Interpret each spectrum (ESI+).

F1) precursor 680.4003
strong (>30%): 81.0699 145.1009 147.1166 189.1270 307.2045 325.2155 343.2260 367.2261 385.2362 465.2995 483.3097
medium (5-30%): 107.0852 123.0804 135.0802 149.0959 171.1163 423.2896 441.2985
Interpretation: C36H58NO11+; most likely C36H54O11 as [M+NH4]+. No structure assigned. Confidence 0.94. Elutes at 3.3 min.
Peak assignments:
  483.3097 = C30H43O5+
  441.2985 = C28H41O4+
  423.2896 = C28H39O3+
  385.2362 = C24H33O4+
  367.2261 = C24H31O3+
  343.2260 = C22H31O3+
  325.2155 = C22H29O2+
  307.2045 = C22H27O+
  189.1270 = C13H17O+
  171.1163 = C13H15+
  149.0959 = C10H13O+
  147.1166 = C11H15+
  145.1009 = C11H13+
  135.0802 = C9H11O+
  123.0804 = C8H11O+
  107.0852 = C8H11+
  81.0699 = C6H9+

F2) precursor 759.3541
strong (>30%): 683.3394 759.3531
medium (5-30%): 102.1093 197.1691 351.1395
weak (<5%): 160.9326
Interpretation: Composition C38H56NaO14+; not identified further. Likely class: Steroids and steroid derivatives. Confidence 0.91. Elutes at 3.3 min.
Peak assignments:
  759.3531 = C38H56NaO14+ precursor
  351.1395 = C16H24NaO7+

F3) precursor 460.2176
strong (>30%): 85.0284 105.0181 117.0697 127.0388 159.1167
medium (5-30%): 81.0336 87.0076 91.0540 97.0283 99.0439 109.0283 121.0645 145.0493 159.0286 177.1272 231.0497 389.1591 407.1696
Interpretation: C21H34NO10+; most likely C21H30O10 as [M+NH4]+. No structure assigned. Confidence 1.00. Elutes at 3.3 min.
Peak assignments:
  407.1696 = C21H27O8+
  389.1591 = C21H25O7+
  231.0497 = C9H11O7+
  177.1272 = C12H17O+
  159.1167 = C12H15+
  159.0286 = C6H7O5+
  145.0493 = C6H9O4+
  127.0388 = C6H7O3+
  121.0645 = C8H9O+
  117.0697 = C9H9+
  109.0283 = C6H5O2+
  105.0181 = C3H5O4+
  99.0439 = C5H7O2+
  97.0283 = C5H5O2+
  91.0540 = C7H7+
  87.0076 = C3H3O3+
  85.0284 = C4H5O2+
  81.0336 = C5H5O+

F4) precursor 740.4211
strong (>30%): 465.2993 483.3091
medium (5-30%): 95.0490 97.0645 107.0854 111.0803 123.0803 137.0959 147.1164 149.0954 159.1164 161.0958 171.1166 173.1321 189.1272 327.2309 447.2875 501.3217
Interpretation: C38H62NO13+; most likely C38H58O13 as [M+NH4]+. No structure assigned. Likely class: Steroids and steroid derivatives. Confidence 0.99. Elutes at 3.4 min.
Possible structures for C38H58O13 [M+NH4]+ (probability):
  CC(=O)OC(C)(C)C=CC(=O)C(C)(O)C1C(O)CC2(C)C3CC=C4C(CC(OC5OC(CO)C(O)C(O)C5O)C(O)C4(C)C)C3(C)C(=O)CC12C (20%)
  not listed (80%)
Peak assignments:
  501.3217 = C30H45O6+
  483.3091 = C30H43O5+
  327.2309 = C22H31O2+
  189.1272 = C13H17O+
  173.1321 = C13H17+
  171.1166 = C13H15+
  161.0958 = C11H13O+
  159.1164 = C12H15+
  149.0954 = C10H13O+
  147.1164 = C11H15+
  137.0959 = C9H13O+
  123.0803 = C8H11O+
  111.0803 = C7H11O+
  107.0854 = C8H11+
  97.0645 = C6H9O+
  95.0490 = C6H7O+

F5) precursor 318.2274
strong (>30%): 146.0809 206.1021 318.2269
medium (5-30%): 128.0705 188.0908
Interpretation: Best ion formula, uncertain: C16H32NO5+. Confidence 0.73. Elutes at 3.4 min.
Peak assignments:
  318.2269 = C16H32NO5+ precursor
  206.1021 = C8H16NO5+
  188.0908 = C8H14NO4+
  146.0809 = C6H12NO3+
  128.0705 = C6H10NO2+

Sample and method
Organism or sample type: Cucumis melo
Instrument: Q Exactive
Study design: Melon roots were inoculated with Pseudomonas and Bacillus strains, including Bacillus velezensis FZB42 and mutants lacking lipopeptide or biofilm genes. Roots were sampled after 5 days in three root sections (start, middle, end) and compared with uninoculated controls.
Preparation in this study: Melon root extracts analysed by LC-MS/MS on a Q Exactive; root sections start, middle and end sampled 5 days after bacterization.
Time: 5 days
Genotype: pps mutant
Treatment: Bacillus velezensis FZB42
Material: root, start section
Project: bacterized roots
MassIVE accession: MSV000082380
